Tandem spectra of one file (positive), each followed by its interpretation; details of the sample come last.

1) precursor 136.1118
50.898 [1]
59.929 [1]
78.958 [1]
107.085 [2] <C8H11+ (loss of CH3N)>
108.081 [9] <C7H10N+ (loss of C2H4)>
109.076 [2]
136.112 [100] <precursor>
-> Composition C9H14N+; not identified further. (p = 0.95). RT 291 s.

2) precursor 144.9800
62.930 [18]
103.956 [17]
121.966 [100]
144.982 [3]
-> No confident match or formula. RT 295 s.

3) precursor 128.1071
55.055 [2] <C4H7+ (loss of C3H7NO)>
58.066 [7] <C3H8N+ (loss of C4H6O)>
59.931 [3]
60.045 [27] <C2H6NO+ (loss of C5H8)>
69.070 [24] <C5H9+ (loss of C2H5NO)>
86.097 [1]
100.076 [6] <C5H10NO+ (loss of C2H4)>
104.952 [1]
118.967 [3]
128.107 [100] <precursor>
-> Composition C7H14NO+; not identified further. (p = 1.00). RT 298 s.
Possible structures for C7H13NO [M+H]+ (probability): N-cyclopentylacetamide, CC(=O)NC1CCCC1 0.09; 2,4,4-trimethyl-5,6-dihydro-1,3-oxazine, CC1=NC(C)(C)CCO1 0.04; other 0.87

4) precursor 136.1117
50.040 [1]
70.040 [1]
74.056 [1]
95.086 [2] <C7H11+ (loss of C2H3N)>
108.081 [11] <C7H10N+ (loss of C2H4)>
109.076 [2]
136.112 [100] <precursor>
-> Composition C9H14N+; not identified further. (p = 0.91). RT 321 s.

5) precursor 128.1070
55.055 [3] <C4H7+ (loss of C3H7NO)>
58.066 [7] <C3H8N+ (loss of C4H6O)>
59.931 [3]
60.045 [31] <C2H6NO+ (loss of C5H8)>
69.070 [25] <C5H9+ (loss of C2H5NO)>
70.073 [1]
83.049 [1]
86.097 [1]
100.076 [6] <C5H10NO+ (loss of C2H4)>
104.952 [1]
116.972 [1]
118.967 [3]
128.107 [100] <precursor>
-> Composition C7H14NO+; not identified further. (p = 1.00). RT 328 s.
Possible structures for C7H13NO [M+H]+ (probability): N-cyclopentylacetamide, CC(=O)NC1CCCC1 0.09; 2,4,4-trimethyl-5,6-dihydro-1,3-oxazine, CC1=NC(C)(C)CCO1 0.04; other 0.87

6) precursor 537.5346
55.902 [3]
243.927 [4]
281.294 [30] <C18H37N2+>
282.278 [100] <C18H36NO+>
283.283 [6]
299.306 [15] <C18H39N2O+>
-> C34H69N2O2+; most likely C34H68N2O2 as [M+H]+. No structure assigned. Class: Fatty Acyls. (p = 1.00). RT 343 s.
Possible structures for C34H68N2O2 [M+H]+ (probability): N-[2-(hexadecanoylamino)ethyl]hexadecanamide, CCCCCCCCCCCCCCCC(=O)NCCNC(=O)CCCCCCCCCCCCCCC 0.51; other 0.49

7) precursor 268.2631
55.055 [5] <C4H7+>
57.070 [15] <C4H9+>
60.045 [4] <C2H6NO+>
66.000 [2]
67.054 [3] <C5H7+>
69.070 [20] <C5H9+ (loss of C12H25NO)>
71.086 [7] <C5H11+ (loss of C12H23NO)>
81.070 [6] <C6H9+ (loss of C11H25NO)>
83.086 [19] <C6H11+ (loss of C11H23NO)>
85.101 [6] <C6H13+ (loss of C11H21NO)>
95.086 [6] <C7H11+ (loss of C10H23NO)>
97.101 [12] <C7H13+ (loss of C10H21NO)>
106.020 [3]
109.101 [4] <C8H13+ (loss of C9H21NO)>
111.117 [4] <C8H15+ (loss of C9H19NO)>
114.851 [2]
123.117 [3] <C9H15+ (loss of C8H19NO)>
209.156 [3]
226.253 [14] <C15H32N+ (loss of C2H2O)>
244.982 [4]
245.874 [4]
251.200 [3]
268.263 [100] <precursor>
-> Composition C17H34NO+; not identified further. (p = 0.99). RT 623 s.

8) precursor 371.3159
57.070 [5] <C4H9+>
58.041 [4]
71.086 [33] <C5H11+>
73.029 [5]
89.060 [4]
91.058 [5]
101.060 [47] <C5H9O2+>
111.044 [55] <C6H7O2+>
119.071 [4]
129.054 [100] <C6H9O3+>
147.065 [76] <C6H11O4+>
182.993 [5]
214.041 [5]
285.012 [6]
-> C22H42O4, [M+H]+: Di(2-ethylhexyl) adipate or an isomer (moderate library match). CCCCC(CC)COC(=O)CCCCC(=O)OCC(CC)CCCC. Belongs to Lipids and lipid-like molecules > Fatty Acyls. RT 667 s.

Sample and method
Mass spectrometer: Q Exactive
Run type: blank
Method: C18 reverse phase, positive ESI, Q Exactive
Project: ABX 3D Mouse Plates 17-21
Tags: Antibiotics, mouse models
MassIVE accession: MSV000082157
